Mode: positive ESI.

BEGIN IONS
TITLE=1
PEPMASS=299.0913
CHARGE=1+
63.0624 22
86.0967 36
107.0495 120 C7H7O+
133.0650 38
145.0659 31
161.0604 34
179.0340 999 C9H7O4+
187.0751 41 C12H11O2+
197.0452 181 C9H9O5+
263.1077 136
281.1175 140
299.0905 207 precursor
END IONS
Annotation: Ion formula C17H15O5+; adduct and structure open. Observed at 3.3 min.

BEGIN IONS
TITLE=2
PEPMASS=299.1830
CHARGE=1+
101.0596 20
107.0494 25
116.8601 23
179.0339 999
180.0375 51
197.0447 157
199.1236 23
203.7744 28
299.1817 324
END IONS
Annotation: No annotation. Observed at 3.3 min.

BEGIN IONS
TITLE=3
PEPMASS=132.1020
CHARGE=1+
72.9373 464
74.0234 17
74.9374 13
74.9911 11
86.0965 999 C5H12N+ (loss of CH2O2)
87.0999 28
90.9033 64
90.9477 163
91.0541 100
105.0700 79
108.9584 22
113.9637 233
END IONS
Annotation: Likely formula C6H13NO2 ([M+H]+, ion C6H14NO2+). Likely class: Carboxylic acids and derivatives. Observed at 3.4 min.
Chance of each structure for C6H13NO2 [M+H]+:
Leucine, CC(C)CC(N)C(=O)O (0.48)
Isoleucine, CCC(C)C(N)C(=O)O (0.06)
none of these (0.46)

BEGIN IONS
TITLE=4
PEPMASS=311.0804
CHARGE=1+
53.9790 25
66.9710 26
68.0497 58
108.0444 332 C6H6NO+
155.0695 42
156.0113 711 C6H6NO2S+
156.0769 822 C6H10N3O2+
218.0246 60
245.1032 202 C12H13N4O2+ (loss of H2O2S)
311.0801 999 precursor
END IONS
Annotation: C12H14N4O4S, seen as [M+H]+. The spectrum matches Sulfadimethoxine, COc1cc(NS(=O)(=O)c2ccc(N)cc2)nc(OC)n1 (MSI level 2). Belongs to Benzenoids / Benzene and substituted derivatives. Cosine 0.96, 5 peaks. Observed at 3.8 min.

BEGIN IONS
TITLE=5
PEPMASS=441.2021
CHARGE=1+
72.0815 18
107.0855 16
112.8600 15
145.0286 228 C9H5O2+
177.0547 999 C10H9O3+
178.0581 30
248.1273 20 C14H18NO3+
265.1544 246 C14H21N2O3+
END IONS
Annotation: Formula C24H28N2O6, ion [M+H]+. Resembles Diferuloyl putrescine (COc1cc(C=CC(=O)NCCCCNC(=O)C=Cc2ccc(O)c(OC)c2)ccc1O) but not peak for peak; possibly an isomer. Class: Benzenoids > Phenols. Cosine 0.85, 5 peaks. Observed at 3.8 min.

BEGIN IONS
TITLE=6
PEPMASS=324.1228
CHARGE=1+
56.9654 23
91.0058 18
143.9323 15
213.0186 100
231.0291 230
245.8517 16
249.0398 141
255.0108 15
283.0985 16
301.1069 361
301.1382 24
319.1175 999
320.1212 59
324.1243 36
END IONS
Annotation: Unassigned. Observed at 4.0 min.

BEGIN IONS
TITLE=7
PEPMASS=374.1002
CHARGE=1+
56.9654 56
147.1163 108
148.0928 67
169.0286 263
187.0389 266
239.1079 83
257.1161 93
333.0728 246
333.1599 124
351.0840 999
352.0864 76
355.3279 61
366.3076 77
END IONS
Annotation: No confident match or formula. Observed at 4.0 min.

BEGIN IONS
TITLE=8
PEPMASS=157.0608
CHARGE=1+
61.0401 19
68.9974 41 C3HO2+ (loss of C3H8N2O)
69.0338 133 C4H5O+ (loss of C2H4N2O2)
71.0494 25
86.0601 198 C4H8NO+ (loss of C2HNO2)
97.0285 999 C5H5O2+ (loss of CH4N2O)
98.0318 31
114.0550 283 C5H8NO2+ (loss of HNCO)
115.9639 12
129.0658 230 C5H9N2O2+ (loss of CO)
132.0655 61
157.0609 912 precursor
END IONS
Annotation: Ion formula C6H9N2O3+; adduct and structure open. Likely class: Diazines. May be an in-source fragment. Observed at 4.1 min.

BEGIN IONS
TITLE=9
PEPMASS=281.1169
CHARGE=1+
105.0699 38
107.0491 64 C7H7O+
121.0648 10
133.0648 999 C9H9O+
134.0680 41
135.0442 16
149.0597 99 C9H9O2+
217.1008 10
235.1116 23
245.0961 65 C18H13O+ (loss of 2 H2O)
248.0832 18
263.1064 165 C18H15O2+ (loss of H2O)
264.1101 16
281.1169 196 precursor
END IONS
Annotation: Ion formula C18H17O3+; adduct and structure open. Likely class: Furanoid lignans. Observed at 4.2 min.
Chance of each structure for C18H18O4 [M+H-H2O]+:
Enterolactone, O=C1OCC(Cc2cccc(O)c2)C1Cc1cccc(O)c1 (0.30)
none of these (0.70)

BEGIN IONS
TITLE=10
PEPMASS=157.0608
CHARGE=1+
56.9652 22
61.0401 17
68.9974 42 C3HO2+ (loss of C3H8N2O)
69.0338 123 C4H5O+ (loss of C2H4N2O2)
69.0702 30
71.0495 26
86.0601 197 C4H8NO+ (loss of C2HNO2)
97.0285 999 C5H5O2+ (loss of CH4N2O)
98.0318 35
114.0550 279 C5H8NO2+ (loss of HNCO)
115.9640 31
129.0658 218 C5H9N2O2+ (loss of CO)
132.0656 55
157.0609 891 precursor
END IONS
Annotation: Ion formula C6H9N2O3+; adduct and structure open. Likely class: Diazines. May be an in-source fragment. Observed at 4.3 min.

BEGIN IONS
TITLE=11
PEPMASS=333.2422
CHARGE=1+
81.0699 328 C6H9+
95.0854 122 C7H11+
105.0701 306 C8H9+
107.0856 360 C8H11+
109.1011 311 C8H13+
135.1168 144 C10H15+
147.1167 860 C11H15+
159.1172 119 C12H15+
171.1168 139 C13H15+
271.2048 109 C19H27O+ (loss of C2H6O2)
297.2209 480 C21H29O+ (loss of 2 H2O)
303.2317 178 C20H31O2+ (loss of CH2O)
315.2325 807 C21H31O2+ (loss of H2O)
333.2425 999 precursor
END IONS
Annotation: Likely formula C21H32O3 ([M+H]+, ion C21H33O3+). Observed at 4.5 min.
Chance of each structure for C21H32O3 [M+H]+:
Alfaxalone, CC(=O)C1CCC2C3CCC4CC(O)CCC4(C)C3C(=O)CC12C (0.24)
CC(=O)C1CCC2C3CCC4CCC(O)CC4(C)C3C(=O)CC12C (0.06)
CC(=O)C1CCC2C3CCC4CCCC(O)C4(C)C3C(=O)CC12C (0.05)
CC(=O)C1CCC2C3CCC4CC(O)C(=O)CC4(C)C3CCC12C (0.05)
CC(=O)C1CCC2(C)C(CCC3C4CCC(=O)OC4(C)CCC32)C1 (in silico) (0.03)
none of these (0.57)

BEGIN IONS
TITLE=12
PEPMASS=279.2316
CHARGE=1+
67.0546 642 C5H7+
81.0700 999 C6H9+
85.1013 285 C6H13+
93.0700 151 C7H9+
95.0855 989 C7H11+
107.0854 153 C8H11+
109.1013 375 C8H13+
113.0962 257 C7H13O+
123.1168 243 C9H15+
133.1013 200 C10H13+
137.1327 198 C10H17+
149.1326 169 C11H17+
261.2214 189 C18H29O+ (loss of H2O)
279.2325 715 precursor
END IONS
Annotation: Ion formula C18H31O2+; adduct and structure open. Likely class: Fatty Acyls. Observed at 4.5 min.

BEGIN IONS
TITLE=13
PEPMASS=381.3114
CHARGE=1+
58.0656 212 C3H8N+
67.0546 91 C5H7+
70.0654 999 C4H8N+
81.0703 168 C6H9+
88.0757 79 C4H10NO+
95.0856 215 C7H11+
109.1014 46 C8H13+
121.1009 80 C9H13+
234.8607 48
266.0789 47
316.2643 163 C21H34NO+ (loss of CH7NO2)
334.2784 52
363.3008 537 C22H39N2O2+ (loss of H2O)
381.3127 352 precursor
END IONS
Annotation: Likely formula C22H40N2O3 ([M+H]+, ion C22H41N2O3+). Observed at 4.6 min.

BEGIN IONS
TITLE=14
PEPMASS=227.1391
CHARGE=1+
69.0341 45 C4H5O+
71.0861 17
86.0605 59 C4H8NO+
97.0285 179 C5H5O2+
98.0314 11
114.0549 70 C5H8NO2+
129.0657 104 C5H9N2O2+ (loss of C6H10O)
132.0662 22
157.0609 999 C6H9N2O3+ (loss of C5H10)
158.0650 19
227.1404 62 precursor
END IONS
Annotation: Likely formula C11H18N2O3 ([M+H]+, ion C11H19N2O3+). Likely class: Azolidines. Observed at 4.7 min.
Chance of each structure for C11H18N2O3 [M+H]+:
pentobarbital, CCCC(C)C1(CC)C(=O)NC(=O)NC1=O (0.30)
5-ethyl-5-pentan-3-yl-1,3-diazinane-2,4,6-trione, CCC(CC)C1(CC)C(=O)NC(=O)NC1=O (0.06)
Amobarbital, CCC1(CCC(C)C)C(=O)N=C(O)NC1=O (0.06)
5-ethyl-1-pentan-2-yl-1,3-diazinane-2,4,6-trione, CCCC(C)N1C(=O)NC(=O)C(CC)C1=O (0.05)
none of these (0.53)

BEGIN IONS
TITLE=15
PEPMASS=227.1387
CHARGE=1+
69.0339 20
71.9722 18
86.0603 89 C4H8NO+
91.0542 35
97.0285 140 C5H5O2+
114.0548 97 C5H8NO2+
129.0658 123 C5H9N2O2+ (loss of C6H10O)
132.0659 27
157.0607 999 C6H9N2O3+ (loss of C5H10)
227.1395 38 precursor
END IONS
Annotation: Likely formula C11H18N2O3 ([M+H]+, ion C11H19N2O3+). Likely class: Azolidines. Observed at 5.2 min.
Chance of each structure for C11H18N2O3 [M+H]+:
pentobarbital, CCCC(C)C1(CC)C(=O)NC(=O)NC1=O (0.30)
5-ethyl-5-pentan-3-yl-1,3-diazinane-2,4,6-trione, CCC(CC)C1(CC)C(=O)NC(=O)NC1=O (0.07)
Amobarbital, CCC1(CCC(C)C)C(=O)N=C(O)NC1=O (0.04)
5-ethyl-5-(2-methylbutan-2-yl)-1,3-diazinane-2,4,6-trione, CCC(C)(C)C1(CC)C(=O)NC(=O)NC1=O (0.03)
none of these (0.56)

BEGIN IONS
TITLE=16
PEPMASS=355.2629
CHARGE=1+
81.0701 76 C6H9+
107.0855 76 C8H11+
145.1010 660 C11H13+
147.1167 80 C11H15+
149.1325 291 C11H17+
159.1168 79 C12H15+
199.1479 106 C15H19+
201.1635 70 C15H21+
213.1638 97 C16H21+
215.1795 65 C16H23+
309.2570 999 C23H33+ (loss of CH2O2)
310.2602 148
337.2522 122 C24H33O+ (loss of H2O)
355.2629 858 precursor
END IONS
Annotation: Ion formula C24H35O2+; adduct and structure open. Likely class: Steroids and steroid derivatives. Observed at 5.4 min.

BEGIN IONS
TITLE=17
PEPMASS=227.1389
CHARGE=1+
55.0240 18
69.0338 33
82.0592 31
86.0603 50 C4H8NO+
90.9766 26
97.0285 245 C5H5O2+
114.0551 45 C5H8NO2+
129.0658 127 C5H9N2O2+ (loss of C6H10O)
157.0608 999 C6H9N2O3+ (loss of C5H10)
186.1868 30
END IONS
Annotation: Likely formula C11H18N2O3 ([M+H]+, ion C11H19N2O3+). Likely class: Azolidines. Observed at 5.6 min.
Chance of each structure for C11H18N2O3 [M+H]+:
pentobarbital, CCCC(C)C1(CC)C(=O)NC(=O)NC1=O (0.30)
5-ethyl-5-pentan-3-yl-1,3-diazinane-2,4,6-trione, CCC(CC)C1(CC)C(=O)NC(=O)NC1=O (0.07)
Amobarbital, CCC1(CCC(C)C)C(=O)N=C(O)NC1=O (0.04)
5-ethyl-5-(2-methylbutan-2-yl)-1,3-diazinane-2,4,6-trione, CCC(C)(C)C1(CC)C(=O)NC(=O)NC1=O (0.03)
none of these (0.56)

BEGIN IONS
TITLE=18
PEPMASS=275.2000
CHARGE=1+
81.0700 233 C6H9+
93.0701 144 C7H9+
95.0854 237 C7H11+
105.0703 129 C8H9+
107.0854 190 C8H11+
109.1014 166 C8H13+
119.0855 197 C9H11+
121.1011 172 C9H13+
133.1007 236 C10H13+
135.1173 133 C10H15+
147.1167 283 C11H15+
161.1326 234 C12H17+
257.1918 145
275.2000 999 precursor
END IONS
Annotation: Ion formula C18H27O2+; adduct and structure open. Likely class: Fatty Acyls. Observed at 5.7 min.

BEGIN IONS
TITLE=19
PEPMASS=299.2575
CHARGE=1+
55.0546 35 C4H7+
57.0339 128 C3H5O+
57.0703 458 C4H9+
67.0545 46 C5H7+
69.0702 125 C5H9+
71.0858 323 C5H11+
81.0700 183 C6H9+
83.0857 58 C6H11+
85.1012 193 C6H13+
95.0855 239 C7H11+
97.1013 31 C7H13+
109.1012 139 C8H13+
282.2779 41
299.2574 999 precursor
END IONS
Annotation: Ion formula C18H35O3+; adduct and structure open. Likely class: Glycerolipids. May be an in-source fragment. Observed at 5.9 min.

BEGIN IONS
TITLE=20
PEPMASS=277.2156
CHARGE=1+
67.0546 234 C5H7+
79.0544 181 C6H7+
81.0700 226 C6H9+
91.0541 49 C7H7+
93.0698 417 C7H9+
95.0856 84 C7H11+
107.0854 235 C8H11+
121.1010 942 C9H13+
131.0859 68 C10H11+
133.1010 59 C10H13+
135.1166 488 C10H15+
149.1325 170 C11H17+
259.2039 46
277.2157 999 precursor
END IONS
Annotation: Ion formula C18H29O2+; adduct and structure open. Likely class: Fatty Acyls. Observed at 6.2 min.

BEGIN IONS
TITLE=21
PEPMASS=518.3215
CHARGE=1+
66.0557 58
84.0239 57
86.0965 131 C5H12N+
104.1070 999 C5H14NO+
146.9814 101 C2H5NaO4P+
313.2721 81
436.3882 79
459.2475 321 C21H41NaO7P+ (loss of C3H9N)
END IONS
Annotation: C24H50NO7P, seen as [M+Na]+: LPC 16:0. Class: lysophosphatidylcholine. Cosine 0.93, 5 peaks. Observed at 6.3 min.

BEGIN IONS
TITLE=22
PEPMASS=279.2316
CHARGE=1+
67.0545 702 C5H7+
69.0706 63 C5H9+
80.9482 73
81.0700 941 C6H9+
93.0709 68
95.0855 999 C7H11+
97.1020 77 C7H13+
109.1010 536 C8H13+
121.1021 76 C9H13+
123.1175 304 C9H15+
135.1171 70 C10H15+
137.1328 232 C10H17+
173.1326 79
279.2321 441 precursor
END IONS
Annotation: Ion formula C18H31O2+; adduct and structure open. Likely class: Fatty Acyls. Observed at 6.4 min.

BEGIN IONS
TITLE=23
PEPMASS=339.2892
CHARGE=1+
55.0549 179 C4H7+
57.0343 151 C3H5O+
57.0705 228 C4H9+
67.0549 199 C5H7+
69.0702 508 C5H9+
81.0701 365 C6H9+
83.0857 443 C6H11+
93.0702 166 C7H9+
95.0856 383 C7H11+
97.1010 313 C7H13+
107.0860 149 C8H11+
109.1015 153 C8H13+
121.1015 214 C9H13+
339.2899 999 precursor
END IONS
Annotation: Likely formula C21H40O4 ([M+H-H2O]+, ion C21H39O3+). Likely class: Glycerolipids. Observed at 6.4 min.

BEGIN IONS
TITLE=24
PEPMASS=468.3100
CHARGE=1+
52.0792 51
85.1013 73 C6H13+
98.9842 416 H4O4P+
155.0103 999 C3H8O5P+
165.0337 80
173.0213 85 C3H10O6P+
313.2731 114 C19H37O3+
327.2880 323
END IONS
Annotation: LPE 17:0, C22H46NO7P, [M+H]+; lysophosphatidylethanolamine by its class-specific fragments. The spectrum gives chain length, not branching or attachment site. Observed at 6.5 min.

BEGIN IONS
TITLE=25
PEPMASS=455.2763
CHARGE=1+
91.0926 48
97.1020 83 C7H13+
98.9845 242 H4O4P+
133.1748 70
155.0106 999 C3H8O5P+
229.0479 122 C6H14O7P+
322.8316 59
END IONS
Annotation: Likely formula C21H43O8P ([M+H]+, ion C21H44O8P+). Likely class: Glycerophospholipids. Observed at 6.5 min.

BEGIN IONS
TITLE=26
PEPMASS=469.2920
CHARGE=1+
57.0704 58 C4H9+
69.0701 41 C5H9+
71.0859 32
83.0857 44 C6H11+
95.0856 35
97.1016 39
98.9842 364 H4O4P+
144.0124 31
155.0103 999 C3H8O5P+
173.0212 129 C3H10O6P+
173.8405 27
229.0471 95 C6H14O7P+
346.8524 31
387.3262 28
END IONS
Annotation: [M+H]+ of LPG O-16:1, C22H45O8P. Observed at 6.5 min.

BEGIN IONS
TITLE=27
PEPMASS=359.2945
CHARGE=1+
67.0546 108 C5H7+
81.0699 622 C6H9+
83.0859 133 C6H11+
93.0702 248 C7H9+
95.0855 745 C7H11+
107.0856 510 C8H11+
109.1012 561 C8H13+
121.1012 614 C9H13+
135.1167 793 C10H15+
147.1172 290 C11H15+
149.1326 604 C11H17+
163.1486 302 C12H19+
195.1385 272 C12H19O2+
359.2950 999 precursor
END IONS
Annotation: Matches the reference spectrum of Lithocholic acid. Formula C24H40O3, ion [M+H-H2O]+, structure CC(CCC(=O)O)C1CCC2C3CCC4CC(O)CCC4(C)C3CCC12C. Compound class: Steroids and steroid derivatives. Observed at 6.6 min.

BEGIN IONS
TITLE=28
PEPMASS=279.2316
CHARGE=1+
67.0546 603 C5H7+
71.0859 560 C5H11+
81.0701 952 C6H9+
91.0543 172 C7H7+
93.0700 180 C7H9+
95.0856 999 C7H11+
99.0805 398 C6H11O+
109.1012 470 C8H13+
121.1016 200 C9H13+
123.1170 212 C9H15+
147.1167 452 C11H15+
165.1270 178 C11H17O+
261.2218 168 C18H29O+ (loss of H2O)
279.2319 683 precursor
END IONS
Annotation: Ion formula C18H31O2+; adduct and structure open. Likely class: Fatty Acyls. May be an in-source fragment. Observed at 6.8 min.

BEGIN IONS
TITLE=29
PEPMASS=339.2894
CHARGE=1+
55.0547 191 C4H7+
57.0340 77 C3H5O+
57.0703 73 C4H9+
67.0546 224 C5H7+
69.0702 404 C5H9+
81.0701 365 C6H9+
83.0858 295 C6H11+
93.0701 76 C7H9+
95.0857 305 C7H11+
97.1012 186 C7H13+
109.1013 172 C8H13+
121.1012 158 C9H13+
135.1167 90 C10H15+
339.2904 999 precursor
END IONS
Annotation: Likely formula C21H40O4 ([M+H-H2O]+, ion C21H39O3+). Likely class: Glycerolipids. Observed at 6.8 min.

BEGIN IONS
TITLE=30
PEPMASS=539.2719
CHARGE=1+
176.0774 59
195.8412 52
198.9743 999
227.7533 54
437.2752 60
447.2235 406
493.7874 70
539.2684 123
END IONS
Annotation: Not annotated. Observed at 6.8 min.

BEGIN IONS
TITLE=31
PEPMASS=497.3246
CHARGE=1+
57.0339 57 C3H5O+
57.0705 50 C4H9+
84.0088 51
98.9843 480 H4O4P+
125.9160 59
155.0104 999 C3H8O5P+
173.0215 235 C3H10O6P+
229.0470 67 C6H14O7P+
284.8920 68
END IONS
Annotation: [M+H]+ of LPG O-18:1, C24H49O8P. Observed at 7.4 min.

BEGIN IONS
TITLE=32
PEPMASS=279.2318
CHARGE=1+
67.0546 703 C5H7+
69.0703 57 C5H9+
81.0701 999 C6H9+
83.0855 47 C6H11+
93.0699 76 C7H9+
95.0855 941 C7H11+
107.0856 68 C8H11+
109.1012 569 C8H13+
121.1014 68 C9H13+
123.1166 489 C9H15+
137.1327 172 C10H17+
149.1329 56 C11H17+
223.1700 62 C14H23O2+ (loss of C4H8)
279.2316 540 precursor
END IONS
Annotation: Ion formula C18H31O2+; adduct and structure open. Likely class: Fatty Acyls. Observed at 7.4 min.

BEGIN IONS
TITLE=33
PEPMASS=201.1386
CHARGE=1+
58.0659 14 C3H8N+
119.9569 20
172.0990 21 C11H12N2+•
173.1066 16 C11H13N2+ (loss of C2H4)
201.1383 999 precursor
END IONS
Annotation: Likely formula C13H16N2 ([M+H]+, ion C13H17N2+). Observed at 8.9 min.

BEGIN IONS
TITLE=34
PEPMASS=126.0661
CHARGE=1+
57.9352 38
59.0608 15 C2H7N2+ (loss of C3HNO)
84.0445 97 C4H6NO+ (loss of CH2N2)
84.0558 15 C3H6N3+ (loss of C2H2O)
84.9458 15
85.0397 14 C3H5N2O+ (loss of C2H3N)
102.9561 33
116.9717 49
119.0127 8
126.0661 999 precursor
END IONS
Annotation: Likely formula C5H7N3O ([M+H]+, ion C5H8N3O+). Observed at 9.5 min.
Chance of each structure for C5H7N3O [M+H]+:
2-amino-4-hydroxy-6-methylpyrimidine, Cc1cc(O)nc(N)n1 (0.48)
none of these (0.52)

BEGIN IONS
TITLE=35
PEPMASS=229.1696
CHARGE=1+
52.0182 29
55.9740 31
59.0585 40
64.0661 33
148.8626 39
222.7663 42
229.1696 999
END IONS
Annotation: Not annotated. Observed at 11.6 min.

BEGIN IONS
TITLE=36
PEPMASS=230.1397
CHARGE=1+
125.8667 12
147.0894 12
148.0869 264 C8H10N3+ (loss of C4H6N2)
188.0936 21 C9H10N5+ (loss of C3H6)
188.1178 15 C11H14N3+ (loss of CH2N2)
189.1134 25 C10H13N4+ (loss of C2H3N)
217.9681 13
230.1404 999 precursor
END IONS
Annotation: Likely formula C12H15N5 ([M+H]+, ion C12H16N5+). Observed at 11.7 min.
Chance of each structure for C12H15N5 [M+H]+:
Cc1cc(Nc2cc(C)nc(C)n2)nc(C)n1 (0.32)
none of these (0.68)

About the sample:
Source: Rattus
Acquired on: Q Exactive
Study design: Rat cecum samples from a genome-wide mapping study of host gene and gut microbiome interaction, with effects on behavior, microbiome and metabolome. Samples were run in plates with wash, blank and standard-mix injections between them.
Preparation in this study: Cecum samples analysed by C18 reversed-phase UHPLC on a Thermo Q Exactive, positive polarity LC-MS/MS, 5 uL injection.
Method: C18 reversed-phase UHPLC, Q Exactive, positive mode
Material: cecum
Title: SEED - Rat Cecum
MassIVE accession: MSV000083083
